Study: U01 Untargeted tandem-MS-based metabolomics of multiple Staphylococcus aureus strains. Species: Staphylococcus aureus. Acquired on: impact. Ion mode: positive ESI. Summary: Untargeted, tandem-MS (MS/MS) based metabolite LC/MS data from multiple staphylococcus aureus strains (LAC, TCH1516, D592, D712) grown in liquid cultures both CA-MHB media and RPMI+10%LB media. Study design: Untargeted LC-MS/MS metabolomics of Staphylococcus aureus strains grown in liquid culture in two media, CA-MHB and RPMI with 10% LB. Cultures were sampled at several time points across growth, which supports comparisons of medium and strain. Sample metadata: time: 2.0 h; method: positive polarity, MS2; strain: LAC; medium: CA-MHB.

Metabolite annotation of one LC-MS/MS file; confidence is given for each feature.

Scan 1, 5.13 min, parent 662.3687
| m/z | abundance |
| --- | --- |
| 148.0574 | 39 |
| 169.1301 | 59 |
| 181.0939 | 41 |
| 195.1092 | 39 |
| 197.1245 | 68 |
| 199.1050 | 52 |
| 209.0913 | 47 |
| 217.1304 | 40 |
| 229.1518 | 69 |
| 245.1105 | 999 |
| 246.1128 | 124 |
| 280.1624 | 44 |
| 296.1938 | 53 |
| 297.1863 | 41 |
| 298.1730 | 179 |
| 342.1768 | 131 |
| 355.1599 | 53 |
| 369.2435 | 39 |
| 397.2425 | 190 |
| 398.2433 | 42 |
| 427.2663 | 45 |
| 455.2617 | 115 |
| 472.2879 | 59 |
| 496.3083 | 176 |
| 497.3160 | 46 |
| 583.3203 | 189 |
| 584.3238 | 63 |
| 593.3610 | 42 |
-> Unknown.

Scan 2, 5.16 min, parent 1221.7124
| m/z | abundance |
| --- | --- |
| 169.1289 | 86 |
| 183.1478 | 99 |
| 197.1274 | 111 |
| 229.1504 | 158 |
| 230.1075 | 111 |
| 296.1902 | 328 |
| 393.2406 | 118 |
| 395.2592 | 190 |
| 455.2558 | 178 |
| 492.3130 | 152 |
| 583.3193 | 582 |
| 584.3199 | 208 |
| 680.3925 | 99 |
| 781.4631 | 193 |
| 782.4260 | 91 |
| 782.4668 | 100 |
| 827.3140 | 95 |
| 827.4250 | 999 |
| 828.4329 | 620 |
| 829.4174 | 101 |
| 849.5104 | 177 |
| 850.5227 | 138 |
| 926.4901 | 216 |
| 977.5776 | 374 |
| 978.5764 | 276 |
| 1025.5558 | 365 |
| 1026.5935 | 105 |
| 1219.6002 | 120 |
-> Not annotated.

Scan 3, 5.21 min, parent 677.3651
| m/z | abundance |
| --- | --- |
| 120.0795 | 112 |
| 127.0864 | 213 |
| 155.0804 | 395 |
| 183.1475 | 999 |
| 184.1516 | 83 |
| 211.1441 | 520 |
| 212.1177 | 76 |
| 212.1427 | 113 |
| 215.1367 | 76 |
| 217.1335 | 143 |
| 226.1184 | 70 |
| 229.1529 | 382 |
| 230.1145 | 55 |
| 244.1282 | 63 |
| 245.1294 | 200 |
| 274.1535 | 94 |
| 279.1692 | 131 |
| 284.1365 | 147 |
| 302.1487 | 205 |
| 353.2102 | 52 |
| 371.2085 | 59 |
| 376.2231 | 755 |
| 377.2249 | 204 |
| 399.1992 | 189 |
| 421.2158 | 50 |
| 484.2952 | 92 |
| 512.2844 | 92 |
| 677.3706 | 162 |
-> Ion C36H49N6O7+, likely [M+H]+ of C36H48N6O7; structure open. Class: Polypeptides. Confidence 0.93.
Chance of each structure for C36H48N6O7 [M+H]+: 0.07 CC(C)CC(NC(=O)C1CCCN1C(=O)C(Cc1ccccc1)NC(=O)C1CCCN1C(=O)CN)C(=O)NC(Cc1ccccc1)C(=O)O (in silico) | 0.04 CCC(C)C(NC(=O)C1CCCN1C(=O)C(Cc1ccccc1)NC(=O)C1CCCN1C(=O)CN)C(=O)NC(Cc1ccccc1)C(=O)O (in silico) | 0.89 not listed
Peak formulas, by exact mass: 120.0795 = C8H10N+ | 127.0864 = C6H11N2O+ | 155.0804 = C7H11N2O2+ | 183.1475 = C10H19N2O+ | 211.1441 = C11H19N2O2+ | 212.1177 = C13H14N3+ | 212.1427 = C15H18N+ | 217.1335 = C13H17N2O+ | 226.1184 = C10H16N3O3+ | 229.1529 = C11H21N2O3+ | 244.1282 = C10H18N3O4+ | 274.1535 = C15H20N3O2+ | 279.1692 = C15H23N2O3+ | 302.1487 = C16H20N3O3+

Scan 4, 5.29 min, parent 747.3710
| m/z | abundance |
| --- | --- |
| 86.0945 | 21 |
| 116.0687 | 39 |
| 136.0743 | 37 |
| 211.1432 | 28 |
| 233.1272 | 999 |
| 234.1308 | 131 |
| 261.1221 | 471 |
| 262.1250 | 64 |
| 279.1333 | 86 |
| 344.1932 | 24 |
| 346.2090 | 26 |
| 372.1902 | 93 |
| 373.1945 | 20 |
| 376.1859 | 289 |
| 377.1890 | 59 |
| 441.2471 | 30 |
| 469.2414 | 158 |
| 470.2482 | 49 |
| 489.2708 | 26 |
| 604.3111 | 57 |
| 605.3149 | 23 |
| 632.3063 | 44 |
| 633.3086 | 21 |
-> Ion C39H51N6O9+, likely [M+H]+ of C39H50N6O9; structure open. Class: Polypeptides. Confidence 0.96.
Peak formulas, by exact mass: 233.1272 = C13H17N2O2+ | 261.1221 = C14H17N2O3+ | 372.1902 = C20H26N3O4+ | 632.3063 = C34H42N5O7+

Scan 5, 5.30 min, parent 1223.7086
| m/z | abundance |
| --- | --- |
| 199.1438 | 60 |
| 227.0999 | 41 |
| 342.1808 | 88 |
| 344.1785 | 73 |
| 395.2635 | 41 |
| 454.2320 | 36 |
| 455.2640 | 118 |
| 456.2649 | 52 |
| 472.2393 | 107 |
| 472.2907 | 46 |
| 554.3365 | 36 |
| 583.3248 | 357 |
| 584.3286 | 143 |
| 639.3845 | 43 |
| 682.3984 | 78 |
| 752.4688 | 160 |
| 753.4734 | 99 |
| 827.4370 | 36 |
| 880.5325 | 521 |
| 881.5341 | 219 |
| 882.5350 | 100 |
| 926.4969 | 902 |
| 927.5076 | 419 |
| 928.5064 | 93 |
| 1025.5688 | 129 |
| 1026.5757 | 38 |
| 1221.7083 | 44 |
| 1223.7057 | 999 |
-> Unassigned.

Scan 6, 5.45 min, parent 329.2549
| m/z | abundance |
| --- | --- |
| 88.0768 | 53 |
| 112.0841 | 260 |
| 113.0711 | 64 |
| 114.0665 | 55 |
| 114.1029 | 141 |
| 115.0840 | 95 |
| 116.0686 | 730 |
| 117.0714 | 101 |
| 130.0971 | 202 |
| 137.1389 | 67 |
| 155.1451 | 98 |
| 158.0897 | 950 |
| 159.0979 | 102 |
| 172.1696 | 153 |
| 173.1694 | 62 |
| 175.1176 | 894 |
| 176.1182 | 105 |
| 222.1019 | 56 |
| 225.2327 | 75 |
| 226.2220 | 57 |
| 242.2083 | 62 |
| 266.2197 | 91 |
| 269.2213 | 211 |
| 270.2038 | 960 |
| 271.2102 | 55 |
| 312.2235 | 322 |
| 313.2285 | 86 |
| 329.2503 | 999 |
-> C16H32N4O3, seen as [M+H]+. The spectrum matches C10:0 N-Acyl Arginine, CCCCCCCCCC(=O)NC(CCCN=C(N)N)C(=O)O (MSI level 2).
Peak formulas, by exact mass: 113.0711 = C5H9N2O+ | 114.1029 = C5H12N3+ | 130.0971 = C5H12N3O+ | 172.1696 = C10H22NO+ (piece *NC(=O)CCCCCCCCC) | 175.1176 = C6H15N4O2+ (piece *NC(CCCN=C(N)N)C(=O)O) | 225.2327 = C14H29N2+ | 266.2197 = C15H28N3O+ (CH5NO2 lost) | 269.2213 = C15H29N2O2+ (CH4N2O lost) | 270.2038 = C15H28NO3+ (piece *CCCC(NC(=O)CCCCCCCCC)C(=O)O) | 271.2102 = C13H27N4O2+ (C3H6O lost) | 329.2503 = C16H33N4O3+ (precursor)

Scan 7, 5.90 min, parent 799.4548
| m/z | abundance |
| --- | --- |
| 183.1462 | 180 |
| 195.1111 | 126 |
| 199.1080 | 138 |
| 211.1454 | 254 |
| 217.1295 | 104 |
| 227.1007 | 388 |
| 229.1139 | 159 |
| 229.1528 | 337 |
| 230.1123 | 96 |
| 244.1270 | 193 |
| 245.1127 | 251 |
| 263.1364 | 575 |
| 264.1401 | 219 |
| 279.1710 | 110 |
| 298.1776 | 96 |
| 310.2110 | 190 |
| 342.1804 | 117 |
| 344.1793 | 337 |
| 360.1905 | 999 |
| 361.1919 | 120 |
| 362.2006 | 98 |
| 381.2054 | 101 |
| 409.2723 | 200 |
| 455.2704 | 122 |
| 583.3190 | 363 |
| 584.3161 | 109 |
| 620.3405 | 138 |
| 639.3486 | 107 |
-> Unknown.

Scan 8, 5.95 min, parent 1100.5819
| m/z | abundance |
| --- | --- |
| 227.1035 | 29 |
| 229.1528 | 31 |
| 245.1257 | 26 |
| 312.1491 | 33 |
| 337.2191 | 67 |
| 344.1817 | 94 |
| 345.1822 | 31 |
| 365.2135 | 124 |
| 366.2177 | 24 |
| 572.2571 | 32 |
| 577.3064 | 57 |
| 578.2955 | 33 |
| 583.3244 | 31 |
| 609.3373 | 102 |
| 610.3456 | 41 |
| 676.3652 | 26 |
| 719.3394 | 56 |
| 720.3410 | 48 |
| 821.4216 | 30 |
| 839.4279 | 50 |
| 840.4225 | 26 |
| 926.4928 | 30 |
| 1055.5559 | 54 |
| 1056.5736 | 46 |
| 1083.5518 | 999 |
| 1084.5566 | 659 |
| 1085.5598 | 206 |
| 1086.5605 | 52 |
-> No annotation.

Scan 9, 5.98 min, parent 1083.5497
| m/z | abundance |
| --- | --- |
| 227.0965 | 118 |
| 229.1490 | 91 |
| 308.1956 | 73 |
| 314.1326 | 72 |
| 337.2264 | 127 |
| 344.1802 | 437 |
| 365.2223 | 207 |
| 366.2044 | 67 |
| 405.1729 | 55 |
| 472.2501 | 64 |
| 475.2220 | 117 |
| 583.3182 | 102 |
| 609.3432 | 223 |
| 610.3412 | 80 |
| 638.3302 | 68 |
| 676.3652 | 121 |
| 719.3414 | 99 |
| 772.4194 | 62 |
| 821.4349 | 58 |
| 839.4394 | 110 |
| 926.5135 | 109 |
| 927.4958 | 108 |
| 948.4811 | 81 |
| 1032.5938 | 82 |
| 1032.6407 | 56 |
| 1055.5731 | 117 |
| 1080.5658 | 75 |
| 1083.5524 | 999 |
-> Unknown.

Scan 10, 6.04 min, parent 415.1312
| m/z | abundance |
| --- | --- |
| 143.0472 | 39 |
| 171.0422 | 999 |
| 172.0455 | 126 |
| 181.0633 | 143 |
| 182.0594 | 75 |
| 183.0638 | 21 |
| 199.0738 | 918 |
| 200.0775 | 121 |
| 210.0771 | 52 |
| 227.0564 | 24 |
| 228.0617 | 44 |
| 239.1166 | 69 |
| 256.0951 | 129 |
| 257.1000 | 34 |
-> Level 2: nafcillin | C21H22N2O5S | [M+H]+ | CCOc1ccc2ccccc2c1C(=O)NC1C(=O)N2C1SC(C)(C)C2C(=O)O. Compound class: Carboxylic acids and derivatives.
Peak formulas, by exact mass: 143.0472 = C10H7O+ | 182.0594 = C12H8NO+ | 210.0771 = C7H16NO4S+ | 239.1166 = C15H15N2O+ | 256.0951 = C15H14NO3+

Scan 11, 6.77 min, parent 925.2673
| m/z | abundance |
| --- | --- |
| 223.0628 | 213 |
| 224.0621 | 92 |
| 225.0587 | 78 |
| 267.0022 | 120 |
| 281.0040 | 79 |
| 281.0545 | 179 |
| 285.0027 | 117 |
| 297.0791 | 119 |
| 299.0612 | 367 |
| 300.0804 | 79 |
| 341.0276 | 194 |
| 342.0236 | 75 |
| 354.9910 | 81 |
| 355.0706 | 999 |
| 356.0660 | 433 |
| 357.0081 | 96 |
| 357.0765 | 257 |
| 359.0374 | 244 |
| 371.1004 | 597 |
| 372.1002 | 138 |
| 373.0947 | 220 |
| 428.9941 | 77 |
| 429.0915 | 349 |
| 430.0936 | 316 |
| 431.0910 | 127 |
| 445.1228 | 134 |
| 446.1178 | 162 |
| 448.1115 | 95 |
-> No confident match or formula.

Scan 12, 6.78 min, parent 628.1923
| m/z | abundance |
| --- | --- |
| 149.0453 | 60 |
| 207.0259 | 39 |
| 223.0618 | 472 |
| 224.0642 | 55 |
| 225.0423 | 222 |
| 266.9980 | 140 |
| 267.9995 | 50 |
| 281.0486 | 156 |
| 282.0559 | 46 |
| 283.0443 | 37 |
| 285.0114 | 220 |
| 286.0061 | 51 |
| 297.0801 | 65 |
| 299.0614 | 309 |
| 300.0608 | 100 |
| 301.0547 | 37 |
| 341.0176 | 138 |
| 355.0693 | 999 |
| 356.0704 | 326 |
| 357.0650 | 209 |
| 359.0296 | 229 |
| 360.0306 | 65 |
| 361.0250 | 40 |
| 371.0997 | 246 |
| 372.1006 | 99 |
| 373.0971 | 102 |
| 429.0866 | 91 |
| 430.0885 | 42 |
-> Precursor ion composition C27H34NO16+; no structure assigned.
Peak formulas, by exact mass: 266.9980 = C7H7O11+ | 281.0486 = C9H13O10+ | 297.0801 = C10H17O10+ | 341.0176 = C6H13O16+ | 355.0693 = C8H19O15+ | 357.0650 = C11H17O13+ | 373.0971 = C12H21O13+ | 429.0866 = C14H21O15+
